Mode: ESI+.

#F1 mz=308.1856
# large [over 20%]
255.1380 [C17H19O2+]; 273.1485 [C17H21O3+]; 291.1590 [C17H23O4+]
# medium [5 to 20%]
147.0804 [C10H11O+]; 161.0961 [C11H13O+]; 195.1168 [C15H15+]; 213.1274 [C15H17O+]; 227.1431 [C16H19O+]; 237.1274 [C17H17O+]; 308.1864 [C17H26NO4+ (precursor)]
Annotation: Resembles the [M+NH4]+ spectrum of Ambrosic acid (C=C(C(=O)O)C1CC2(C)C(=O)CCC23OC1CC3C, m/z 282.1700); the precursor differs by +C2H2. (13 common, 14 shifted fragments) That gives C17H22O4 ([M+NH4]+). The link is tentative. Elutes at 6.2 min.

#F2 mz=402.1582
# large [over 20%]
149.0235 [C8H5O3+]; 256.0275 [C10H10NO5S+]
# medium [5 to 20%]
111.1168 [C8H15+]; 274.0381 [C10H12NO6S+]
# small [up to 5%]
108.0114 [C2H6NO2S+]; 129.1274; 259.1332; 277.1439; 349.1647; 367.1754
Annotation: Ion C18H28NO7S+, likely [M+H]+ of C18H27NO7S; structure open. Elutes at 6.3 min.

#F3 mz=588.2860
# large [over 20%]
97.0285 [C5H5O2+]; 115.0390 [C5H7O3+]; 127.1118 [C8H15O+]; 259.1542 [C13H23O5+]
# medium [5 to 20%]
85.0286 [C4H5O2+]; 87.0442 [C4H7O2+]; 99.0440 [C5H7O2+]; 109.1012 [C8H13+]; 133.0495 [C5H9O4+]; 373.1862
Annotation: Ion C24H46NO15+, likely [M+NH4]+ of C24H42O15; structure open. Elutes at 6.3 min.

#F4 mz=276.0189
# large [over 20%]
172.9556 [C7H3Cl2O+]; 258.0085 [C11H10Cl2NO2+]
# medium [5 to 20%]
163.1119; 181.1224; 195.1380
# small [up to 5%]
121.1012; 191.1068; 209.1176; 223.1333; 241.1439
Annotation: Ion C11H12Cl2NO3+, likely [M+H]+ of C11H11Cl2NO3; structure open. Elutes at 6.4 min.
Candidates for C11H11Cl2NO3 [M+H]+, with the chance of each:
- 3-[(2,4-dichlorobenzoyl)amino]butanoic acid, CC(CC(=O)O)NC(=O)c1ccc(Cl)cc1Cl (0.06)
- 3-[(2,6-dichlorobenzoyl)amino]butanoic acid, CC(CC(=O)O)NC(=O)c1c(Cl)cccc1Cl (0.04)
- other (0.90)

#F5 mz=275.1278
# large [over 20%]
99.0441 [C5H7O2+]; 119.0856 [C9H11+]; 150.0269; 187.1118 [C13H15O+]; 215.1069 [C14H15O2+]; 215.1416; 229.1218 [C15H17O2+]; 239.1066 [C16H15O2+]; 257.1183 [C16H17O3+]; 275.1292 [C16H19O4+ (precursor)]
Annotation: The ion is C16H19O4+. Elutes at 6.5 min.

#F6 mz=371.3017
# large [over 20%]
154.1591 [C10H20N+]; 224.2007 [C14H26NO+]; 266.2229 [C15H28N3O+]; 311.2806 [C17H35N4O+]; 371.3018 [C19H39N4O3+ (precursor)]
# medium [5 to 20%]
81.0700 [C6H9+]; 95.0856 [C7H11+]; 179.1544 [C11H19N2+]; 284.2220 [C16H30NO3+]; 336.1519
Annotation: The ion is C19H39N4O3+. Elutes at 6.7 min.

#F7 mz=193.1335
# large [over 20%]
100.0757 [C5H10NO+]; 133.1012 [C10H13+]; 193.1342 [C11H17N2O+ (precursor)]
# medium [5 to 20%]
105.0699 [C8H9+]; 119.0856 [C9H11+]; 120.0444 [C7H6NO+]; 147.1169; 175.0755; 175.1117
# small [up to 5%]
147.0805 [C10H11O+]
Annotation: Ion C11H17N2O+, likely [M+H]+ of C11H16N2O; structure open. Elutes at 6.8 min.

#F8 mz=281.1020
# large [over 20%]
115.0754 [C6H11O2+]; 149.0234 [C8H5O3+]
# medium [5 to 20%]
97.0648 [C6H9O+]; 263.1643
# small [up to 5%]
107.0857; 119.0855; 151.0754; 189.1274; 203.1428; 245.1539
Annotation: Ion C14H17O6+, likely [M+H]+ of C14H16O6; structure open. Elutes at 7.1 min.

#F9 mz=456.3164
# large [over 20%]
131.0703 [C6H11O3+]
# medium [5 to 20%]
103.0753 [C5H11O2+]; 117.0910 [C6H13O2+]
# small [up to 5%]
89.0597; 95.0856; 99.0441 [C5H7O2+]; 115.0753 [C6H11O2+]; 175.1329 [C9H19O3+]; 189.1121; 421.1791
Annotation: Ion C21H46NO9+, likely [M+NH4]+ of C21H42O9; structure open. Elutes at 7.3 min.
Candidates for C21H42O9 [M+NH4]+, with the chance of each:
- CC(O)COC(C)COC(C)COC(C)COC(C)COC(C)COC(C)C(=O)O (in silico) (0.19)
- CC(O)COC(C)COC(C)COC(C)COC(C)COC(C)COCCC(=O)O (0.08)
- other (0.73)

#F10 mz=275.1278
# large [over 20%]
99.0441 [C5H7O2+]; 135.0805 [C9H11O+]; 187.1118 [C13H15O+]; 191.0704 [C11H11O3+]; 198.1488; 215.1067 [C14H15O2+]; 215.1426; 229.1225 [C15H17O2+]; 257.1174 [C16H17O3+]; 275.1280 [C16H19O4+ (precursor)]
Annotation: The ion is C16H19O4+. Elutes at 7.5 min.

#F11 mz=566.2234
# large [over 20%]
89.0598 [C4H9O2+]; 149.0235 [C8H5O3+]; 207.0652 [C11H11O4+]; 295.1179 [C15H19O6+]
# medium [5 to 20%]
95.0492 [C6H7O+]; 99.0441 [C5H7O2+]; 139.0754 [C8H11O2+]; 193.0497 [C10H9O4+]; 373.0840; 548.3262
Annotation: Ion C27H36NO12+, likely [M+NH4]+ of C27H32O12; structure open. Elutes at 7.6 min.

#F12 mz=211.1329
# large [over 20%]
95.0856 [C7H11+]; 107.0856 [C8H11+]; 121.0649; 121.1012; 123.1168 [C9H15+]; 133.1013 [C10H13+]; 137.0962 [C9H13O+]; 151.1119 [C10H15O+]; 179.1068 [C11H15O2+]; 193.1225 [C12H17O2+]
Annotation: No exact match. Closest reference: Methyl jasmonate, CCC=CCC1C(=O)CCC1CC(=O)OC ([M+H]+ 225.1485), shifted by -14.0157 (-CH2). (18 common, 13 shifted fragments) Ion C12H19O3+, neutral C12H18O3. Suggests one CH2 fewer (demethylated form or lower homolog). Treat the relationship as a lead only. Elutes at 7.7 min.

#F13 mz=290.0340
# large [over 20%]
172.9556 [C7H3Cl2O+]; 258.0084 [C11H10Cl2NO2+]
# medium [5 to 20%]
136.0756 [C8H10NO+]; 163.1117; 195.1379; 241.1440
# small [up to 5%]
121.1012; 191.1066; 201.9818; 223.1326
Annotation: Ion C12H14Cl2NO3+, likely [M+H]+ of C12H13Cl2NO3; structure open. Elutes at 7.9 min.

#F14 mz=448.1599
# large [over 20%]
149.0234 [C8H5O3+]; 207.0653 [C11H11O4+]
# medium [5 to 20%]
81.0701 [C6H9+]; 93.0700 [C7H9+]; 95.0856 [C7H11+]; 265.1071 [C14H17O5+]
# small [up to 5%]
107.0854 [C8H11+]; 109.0649 [C7H9O+]; 109.1012; 135.0805 [C9H11O+]
Annotation: Ion C22H26NO9+, likely [M+NH4]+ of C22H22O9; structure open. Elutes at 7.9 min.

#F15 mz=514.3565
# large [over 20%]
131.0703 [C6H11O3+]
# medium [5 to 20%]
103.0753 [C5H11O2+]; 117.0910 [C6H13O2+]; 192.1382 [C12H18NO+]
# small [up to 5%]
81.0701; 95.0855; 97.0648; 115.0753 [C6H11O2+]; 175.1328 [C9H19O3+]; 189.1119 [C9H17O4+]
Annotation: Ion C24H52NO10+, likely [M+NH4]+ of C24H48O10; structure open. Elutes at 8.0 min.
Candidates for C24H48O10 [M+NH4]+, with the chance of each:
- CC(O)COC(C)COC(C)COC(C)COC(C)COC(C)COC(C)COC(C)C(=O)O (in silico) (0.13)
- CC(O)COC(C)COC(C)COC(C)COC(C)COC(C)COC(C)COCCC(=O)O (0.10)
- CC(O)COC(C)COC(C)COC(C)C(=O)OC(C)COC(C)COC(C)COC(C)CO (0.04)
- other (0.73)

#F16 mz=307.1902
# large [over 20%]
95.0855 [C7H11+]; 107.0855 [C8H11+]; 109.1013 [C8H13+]; 119.0856 [C9H11+]; 182.0939; 271.1692 [C18H23O2+]; 289.1797 [C18H25O3+]; 307.1901 [C18H27O4+ (precursor)]
# medium [5 to 20%]
81.0700 [C6H9+]; 121.1012
Annotation: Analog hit: 12,15-dihydroxy-7-methyl-8-oxabicyclo[11.3.0]hexadeca-2,10-dien-9-one | CC1CCCC=CC2CC(O)CC2C(O)C=CC(=O)O1 | [M+H-H2O]+ | delta +44.0262 | +C2H4O. 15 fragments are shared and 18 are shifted. That gives C18H27O4+. The scaffold is a hypothesis. Elutes at 8.0 min.

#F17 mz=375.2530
# large [over 20%]
101.0597 [C5H9O2+]; 111.0441 [C6H7O2+]; 115.0754 [C6H11O2+]; 129.0547 [C6H9O3+]; 147.0652 [C6H11O4+]; 189.0910 [C12H13O2+]; 343.2269 [C22H31O3+]; 375.2542 [C23H35O4+ (precursor)]
# medium [5 to 20%]
121.1012; 325.2164 [C22H29O2+]
Annotation: Best ion formula, uncertain: C23H35O4+. Elutes at 8.2 min.

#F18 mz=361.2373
# large [over 20%]
121.1012; 189.0911 [C12H13O2+]; 325.2159 [C22H29O2+]; 343.2271 [C22H31O3+]; 361.2377 [C22H33O4+ (precursor)]
# medium [5 to 20%]
107.0856 [C8H11+]; 119.0856 [C9H11+]; 133.1011 [C10H13+]; 163.1117 [C11H15O+]; 177.1275 [C12H17O+]
Annotation: The ion is C22H33O4+. Elutes at 8.2 min.

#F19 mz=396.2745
# large [over 20%]
129.0699 [C10H9+]; 227.1432; 229.1227; 247.1328; 261.1851 [C17H25O2+]; 325.2160 [C22H29O2+]; 343.2267 [C22H31O3+]; 361.2000; 361.2381 [C22H33O4+]; 379.2503
Annotation: The ion is C22H38NO5+. Elutes at 8.2 min.

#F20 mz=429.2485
# large [over 20%]
209.1172 [C12H17O3+]; 237.1122 [C13H17O4+]; 293.1748 [C17H25O4+]; 411.2386 [C22H35O7+]
# medium [5 to 20%]
153.0547 [C8H9O3+]; 181.0496 [C9H9O4+]; 191.1067 [C12H15O2+]; 219.1015 [C13H15O3+]; 355.1754 [C18H27O7+]
# small [up to 5%]
83.0493
Annotation: The ion is C22H37O8+. Elutes at 8.4 min.

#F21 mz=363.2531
# large [over 20%]
327.2318 [C22H31O2+]; 345.2426 [C22H33O3+]; 363.2531 [C22H35O4+ (precursor)]
# medium [5 to 20%]
95.0855 [C7H11+]; 107.0855 [C8H11+]; 109.1012 [C8H13+]; 121.0648 [C8H9O+]; 281.2263; 299.2366 [C21H31O+]; 309.2213 [C22H29O+]
Annotation: Level 3: related to the [M+H-H2O]+ ion of aphidicolin, CC1(CO)C(O)CCC2(C)C1CCC1CC3CC12CCC3(O)CO, with +C2H2O (+42.0106 Da). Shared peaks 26, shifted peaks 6. Ion formula C22H35O4+. The scaffold is a hypothesis. Elutes at 8.4 min.

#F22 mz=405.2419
# large [over 20%]
149.0745 [C5H13N2OS+]; 198.1489 [C11H20NO2+]; 275.1790 [C13H27N2O2S+]; 387.2305 [C19H35N2O4S+]
# medium [5 to 20%]
99.1169 [C7H15+]; 131.0636 [C5H11N2S+]; 132.0478 [C5H10NOS+]; 149.0958 [C10H13O+]; 191.1066 [C12H15O2+]; 261.1270 [C11H21N2O3S+]
Annotation: Ion C19H37N2O5S+, likely [M+H]+ of C19H36N2O5S; structure open. Elutes at 8.6 min.
Candidates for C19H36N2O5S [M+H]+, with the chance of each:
- CCCC(CCC)C(=O)SCCNC(=O)CCNC(=O)C(O)C(C)(C)CO (in silico) (0.05)
- CCCCCCCC(=O)N(CCC(=O)NCCS)C(=O)C(O)C(C)(C)CO (0.04)
- CCCCCCCC(=O)SCCNC(=O)CCNC(=O)C(O)C(C)(C)CO (in silico) (0.03)
- other (0.88)

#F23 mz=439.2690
# large [over 20%]
109.1012 [C8H13+]; 111.1169 [C8H15+]; 127.1118 [C8H15O+]; 129.1275 [C8H17O+]; 149.0234 [C8H5O3+]; 167.0339 [C8H7O4+]
# medium [5 to 20%]
81.0701 [C6H9+]; 95.0855 [C7H11+]; 99.0442 [C5H7O2+]; 107.0856 [C8H11+]
Annotation: Ion C24H39O7+, likely [M+H]+ of C24H38O7; structure open. Elutes at 8.7 min.

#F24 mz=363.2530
# large [over 20%]
281.2262; 327.2317 [C22H31O2+]
# medium [5 to 20%]
159.1167 [C12H15+]; 173.1324 [C13H17+]; 187.1479 [C14H19+]; 199.1479 [C15H19+]; 203.1065; 211.1479; 257.1534; 309.2211 [C22H29O+]
Annotation: Level 3: related to the [M+H-H2O]+ ion of aphidicolin, CC1(CO)C(O)CCC2(C)C1CCC1CC3CC12CCC3(O)CO, with +C2H2O (+42.0106 Da). 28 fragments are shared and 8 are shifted. That gives C22H35O4+. Treat the relationship as a lead only. Elutes at 8.8 min.

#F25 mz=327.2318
# large [over 20%]
281.2266 [C21H29+]; 327.2320 [C22H31O2+ (precursor)]
# medium [5 to 20%]
95.0856 [C7H11+]; 119.0856 [C9H11+]; 121.1012; 159.1169 [C12H15+]; 173.1326 [C13H17+]; 187.1482 [C14H19+]; 211.1484 [C16H19+]; 257.1537 [C17H21O2+]
Annotation: The ion is C22H31O2+. Possibly an in-source product of F24. Elutes at 8.8 min.

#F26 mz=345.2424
# large [over 20%]
165.0912 [C10H13O2+]; 257.1537 [C17H21O2+]; 281.2266 [C21H29+]; 327.2319 [C22H31O2+]
# medium [5 to 20%]
107.0856 [C8H11+]; 119.0856 [C9H11+]; 121.1012; 159.1170 [C12H15+]; 173.1326 [C13H17+]; 345.2434 [C22H33O3+ (precursor)]
Annotation: The ion is C22H33O3+. Elutes at 8.8 min.

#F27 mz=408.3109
# large [over 20%]
237.1275; 327.2318 [C22H31O2+]; 363.2534 [C22H35O4+]
# medium [5 to 20%]
107.0855 [C8H11+]; 149.0961 [C10H13O+]; 159.1169 [C12H15+]; 187.0754 [C12H11O2+]; 211.1122 [C15H15O+]; 281.2266 [C21H29+]; 373.2011
Annotation: Ion C24H42NO4+, likely [M+NH4]+ of C24H38O4; structure open. Elutes at 8.8 min.

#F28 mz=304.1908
# large [over 20%]
113.0597 [C6H9O2+]; 244.1697 [C16H22NO+]; 262.1803 [C16H24NO2+]
# medium [5 to 20%]
112.1121 [C7H14N+]; 135.0805 [C9H11O+]; 163.0754 [C10H11O2+]; 195.1018 [C11H15O3+]; 216.1748 [C15H22N+]; 227.1271; 304.1911 [C18H26NO3+ (precursor)]
Annotation: The ion is C18H26NO3+. Elutes at 8.8 min.

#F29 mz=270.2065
# large [over 20%]
175.1482 [C13H19+]; 217.1589 [C15H21O+]; 235.1694 [C15H23O2+]; 253.1799 [C15H25O3+]
# medium [5 to 20%]
81.0701 [C6H9+]; 95.0855 [C7H11+]; 119.0856 [C9H11+]; 121.0649; 121.1012; 133.1012 [C10H13+]
Annotation: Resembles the [M+NH4]+ spectrum of Oxandrolone (CC12COC(=O)CC1CCC1C2CCC2(C)C1CCC2(C)O, m/z 324.2533); the precursor differs by -C4H6. 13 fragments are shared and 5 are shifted. Ion C15H28NO3+, neutral C15H24O3. Treat the relationship as a lead only. Elutes at 8.8 min.

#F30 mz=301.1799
# large [over 20%]
81.0701 [C6H9+]; 93.0699 [C7H9+]; 95.0855 [C7H11+]; 107.0855 [C8H11+]; 109.1013 [C8H13+]; 121.1013; 159.1170 [C12H15+]; 165.0911 [C10H13O2+]; 283.1697 [C19H23O2+]; 301.1805 [C19H25O3+ (precursor)]
Annotation: The ion is C19H25O3+. Elutes at 8.9 min.

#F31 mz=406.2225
# large [over 20%]
109.0649 [C7H9O+]; 145.1013 [C11H13+]; 157.1012 [C12H13+]; 197.1325 [C15H17+]; 223.1484 [C17H19+]; 241.1589 [C17H21O+]; 265.1590 [C19H21O+]; 283.1691 [C19H23O2+]; 329.1752 [C20H25O4+]; 371.1844
Annotation: The ion is C22H32NO6+. Elutes at 9.3 min.

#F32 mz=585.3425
# large [over 20%]
121.1012; 153.0911 [C9H13O2+]; 201.1275 [C14H17O+]; 215.1432 [C15H19O+]; 255.1744 [C18H23O+]; 337.2526 [C24H33O+]; 441.2640 [C27H37O5+]; 463.3210 [C31H43O3+]; 481.3315 [C31H45O4+]; 567.3323 [C34H47O7+]
Annotation: The ion is C34H49O8+. Elutes at 9.4 min.

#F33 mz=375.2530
# large [over 20%]
81.0701 [C6H9+]; 93.0699 [C7H9+]; 95.0856 [C7H11+]; 107.0856 [C8H11+]; 121.1012; 133.1012 [C10H13+]; 189.0911 [C12H13O2+]; 325.2158 [C22H29O2+]; 343.2271 [C22H31O3+]; 375.2541 [C23H35O4+ (precursor)]
Annotation: The ion is C23H35O4+. Elutes at 9.5 min.

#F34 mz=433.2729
# large [over 20%]
85.1013 [C6H13+]; 226.1802 [C13H24NO2+]; 303.2102 [C15H31N2O2S+]; 415.2626 [C21H39N2O4S+]
# medium [5 to 20%]
81.0702 [C6H9+]; 95.0854 [C7H11+]; 107.0855 [C8H11+]; 109.1012 [C8H13+]; 149.0746 [C5H13N2OS+]; 261.1266 [C11H21N2O3S+]
Annotation: Ion C21H41N2O5S+, likely [M+H]+ of C21H40N2O5S; structure open. Elutes at 9.6 min.

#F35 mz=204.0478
# large [over 20%]
135.0263 [C8H7S+]; 175.0451 [C10H9NS+•]; 176.0529 [C10H10NS+]; 204.0479 [C11H10NOS+ (precursor)]
# medium [5 to 20%]
91.0543 [C7H7+]; 134.0186; 138.0550
# small [up to 5%]
143.0732; 149.0419 [C9H9S+]; 189.0240
Annotation: The ion is C11H10NOS+. Elutes at 9.6 min.

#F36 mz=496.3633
# large [over 20%]
89.0598; 496.3647 [C28H50NO6+ (precursor)]
# medium [5 to 20%]
81.0701 [C6H9+]; 93.0700 [C7H9+]; 95.0856 [C7H11+]; 99.0441 [C5H7O2+]; 107.0855 [C8H11+]; 109.1013 [C8H13+]; 133.0862; 236.1502 [C10H22NO5+]
Annotation: lyso-DGTS or lyso-DGTA betaine lipid; LDGTS 18:3; C28H49NO6; [M+H]+. Elutes at 9.8 min.

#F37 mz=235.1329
# large [over 20%]
161.0962 [C11H13O+]; 175.1118 [C12H15O+]; 235.1328 [C14H19O3+ (precursor)]
# medium [5 to 20%]
105.0699 [C8H9+]; 119.0856 [C9H11+]; 133.1012 [C10H13+]; 179.0703 [C10H11O3+]; 193.1223 [C12H17O2+]; 203.1067 [C13H15O2+]
# small [up to 5%]
135.0805 [C9H11O+]
Annotation: Level 3: related to the [M+H-H2O]+ ion of Methyl jasmonate, CCC=CCC1C(=O)CCC1CC(=O)OC, with +CO (+27.9949 Da). (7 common, 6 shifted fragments) That gives C14H19O3+. The formula is firmer than the structure. Elutes at 9.9 min.

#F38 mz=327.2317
# large [over 20%]
81.0700 [C6H9+]; 93.0699 [C7H9+]; 95.0856 [C7H11+]; 98.9843; 107.0856 [C8H11+]; 109.1013 [C8H13+]; 119.0857 [C9H11+]; 121.1013; 133.1012 [C10H13+]; 327.2324 [C22H31O2+ (precursor)]
Annotation: The ion is C22H31O2+. Elutes at 9.9 min.

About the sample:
Source given for the study: environmental samples
Instrument: Q Exactive
Study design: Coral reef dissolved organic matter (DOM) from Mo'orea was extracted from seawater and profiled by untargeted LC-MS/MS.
Method: Q Exactive LC-MS/MS, PPL extract
Setting: coral reef, Mo'orea
Material: seawater DOM (PPL extract)
Study: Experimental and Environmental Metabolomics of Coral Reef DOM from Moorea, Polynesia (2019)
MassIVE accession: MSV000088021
